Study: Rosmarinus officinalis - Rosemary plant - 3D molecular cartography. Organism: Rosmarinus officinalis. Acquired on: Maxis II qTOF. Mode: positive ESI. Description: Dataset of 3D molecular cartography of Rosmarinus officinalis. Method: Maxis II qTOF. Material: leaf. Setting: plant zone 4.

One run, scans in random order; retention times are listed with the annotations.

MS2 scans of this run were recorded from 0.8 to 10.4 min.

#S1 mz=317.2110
95.0877: 6% / 109.0993: 3% / 143.0461: 3% / 149.0560: 3% / 163.0723: 4% / 165.0530: 3% / 173.0589: 11% (C11H9O2+) / 175.0750: 6% (C11H11O2+) / 182.0736: 3% / 183.0839: 6% / 187.1075: 8% / 189.0928: 5% / 191.1075: 25% (C12H15O2+) / 197.0939: 13% / 199.0798: 3% / 200.0844: 4% / 201.0913: 4% (C13H13O2+) / 203.1124: 8% / 205.1223: 24% (C13H17O2+) / 215.1056: 71% (C14H15O2+) / 217.1214: 22% (C14H17O2+) / 221.1155: 8% (C13H17O3+ (C7H12 lost)) / 225.1268: 4% / 229.1159: 9% / 231.1309: 5% / 239.1426: 11% (C17H19O+ (C3H10O2 lost)) / 241.1226: 3% / 243.1393: 11% (C16H19O2+ (C4H10O lost)) / 245.1571: 8% / 257.1528: 13% (C17H21O2+ (C3H8O lost)) / 281.1870: 18% / 285.1764: 5% / 287.1992: 26% (C19H27O2+ (CH2O lost)) / 287.2288: 4% / 299.1996: 52% (C20H27O2+ (H2O lost)) / 317.2113: 100% (C20H29O3+ precursor)
#S2 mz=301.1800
95.0844: 3% (C7H11+) / 113.0613: 3% / 119.0479: 4% (C8H7O+) / 159.0398: 2% / 165.0592: 2% / 173.0638: 3% / 175.1125: 3% (C12H15O+) / 177.0530: 3% (C10H9O3+) / 177.0980: 4% / 179.1048: 3% / 181.0923: 4% / 185.0989: 2% / 189.0540: 3% (C11H9O3+) / 189.1249: 8% / 191.1069: 2% (C12H15O2+) / 195.1027: 2% (C11H15O3+) / 199.0735: 4% (C13H11O2+) / 201.0892: 2% (C13H13O2+) / 202.0619: 3% / 203.1074: 2% (C13H15O2+ (C6H10O lost)) / 205.0853: 12% (C12H13O3+ (C7H12 lost)) / 207.1010: 4% (C12H15O3+ (C7H10 lost)) / 213.0867: 2% / 217.0827: 5% / 219.1027: 44% (C13H15O3+ (C6H10 lost)) / 225.0961: 4% / 231.1021: 20% (C14H15O3+ (C5H10 lost)) / 233.1149: 9% / 241.1226: 6% (C16H17O2+ (C3H8O lost)) / 243.1014: 3% (C15H15O3+ (C4H10 lost)) / 245.1197: 4% / 258.1265: 3% / 259.1347: 4% / 273.1874: 7% / 283.1673: 9% (C19H23O2+ (H2O lost)) / 301.1796: 100% (C19H25O3+ precursor)
#S3 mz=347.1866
199.0725: 2% / 207.1004: 9% (C12H15O3+) / 213.0903: 3% (C14H13O2+) / 219.0997: 2% / 221.1193: 4% / 231.1001: 9% (C14H15O3+) / 233.1157: 3% / 241.1216: 8% (C16H17O2+) / 245.1164: 3% (C15H17O3+) / 255.1738: 5% (C18H23O+ (C2H4O4 lost)) / 258.1242: 4% / 259.1317: 10% (C16H19O3+ (C4H8O2 lost)) / 283.1667: 14% (C19H23O2+ (CH2O2 + H2O lost)) / 285.1860: 2% / 287.1271: 2% / 301.1801: 72% (C19H25O3+ (CH2O2 lost)) / 305.1415: 4% / 319.1906: 4% (C19H27O4+ (CO lost)) / 329.1727: 3% (C20H25O4+ (H2O lost)) / 347.1849: 100% (C20H27O5+ precursor)
#S4 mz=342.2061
191.0713: 4% (C11H11O3+) / 206.0885: 6% / 213.1168: 2% / 216.0756: 2% / 217.0922: 6% / 218.0908: 5% / 220.1064: 5% / 228.1658: 3% / 229.1234: 3% (C15H17O2+) / 230.1206: 4% / 231.1013: 12% (C14H15O3+) / 232.1053: 4% / 233.1183: 15% (C14H17O3+) / 234.1320: 2% / 246.1256: 11% (C18H16N+ (C3H12O3 lost)) / 247.1306: 7% (C15H19O3+ (C6H9N lost)) / 256.1392: 6% / 259.1364: 7% / 269.1893: 2% / 272.1299: 4% (C16H18NO3+ (C5H10 lost)) / 273.1425: 3% / 273.2095: 2% / 287.1538: 4% / 287.1676: 5% / 300.1811: 2% / 301.2015: 2% / 302.1876: 69% / 302.2478: 2% / 324.1942: 13% (C21H26NO2+ (H2O lost)) / 325.1796: 3% (C21H25O3+ (NH3 lost)) / 342.2048: 100% (C21H28NO3+ precursor)
#S5 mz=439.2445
93.0693: 7% (C7H9+) / 95.0862: 8% (C7H11+) / 121.1020: 13% (C9H13+) / 159.1181: 10% / 171.1120: 8% / 179.1673: 11% / 188.1543: 8% / 203.1790: 9% (C15H23+) / 213.1685: 9% / 214.1740: 10% / 234.1618: 14% / 312.6974: 3% / 339.3000: 8% / 421.2337: 7% (C25H34NaO4+ (H2O lost)) / 439.2425: 100% (C25H36NaO5+ precursor)
#S6 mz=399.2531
83.0486: 8% (C5H7O+) / 95.0843: 3% / 119.0898: 3% / 132.0955: 4% / 145.0970: 5% / 147.0796: 6% (C10H11O+) / 155.0839: 6% / 157.1083: 3% / 173.0973: 23% / 175.1172: 5% / 181.0986: 7% / 183.1202: 3% / 185.0990: 4% / 187.1431: 10% / 197.1043: 3% / 197.1294: 4% / 199.1106: 9% (C14H15O+) / 201.1351: 4% / 205.1218: 4% (C13H17O2+) / 209.1014: 5% / 209.1292: 4% / 211.1158: 8% / 211.1463: 10% (C16H19+) / 223.1483: 5% (C17H19+) / 225.1346: 5% / 234.1649: 3% / 239.1397: 14% / 253.1944: 8% (C19H25+) / 257.1562: 5% / 263.1786: 10% (C20H23+) / 281.1888: 38% (C20H25O+) / 299.2013: 72% (C20H27O2+) / 299.2545: 3% / 300.2121: 4% / 381.2476: 13% / 399.2526: 100% (C25H35O4+ precursor)

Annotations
S1 (317.2110): Tentative composition C20H29O3+. Retention 5.7 min.
S2 (301.1800): Ion formula C19H25O3+; adduct and structure open. Retention 5.8 min.
S3 (347.1866): C20H27O5+; most likely C20H26O5 as [M+H]+. No structure assigned. Retention 5.8 min.
S4 (342.2061): Tentative composition C21H28NO3+. Retention 4.7 min.
S5 (439.2445): Ion formula C25H36NaO5+; adduct and structure open. This ion alone may not settle the call. Retention 5.8 min.
S6 (399.2531): Ion formula C25H35O4+; adduct and structure open. Likely class: Prenol lipids. Retention 5.8 min.
Possible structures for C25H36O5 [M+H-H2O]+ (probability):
- vibsanin B, CC(C)=CCCC1(C)C=CC(OC(=O)C=C(C)C)C(C)(O)C=CC(=O)C(CO)=CC1 (45%)
- other (55%)
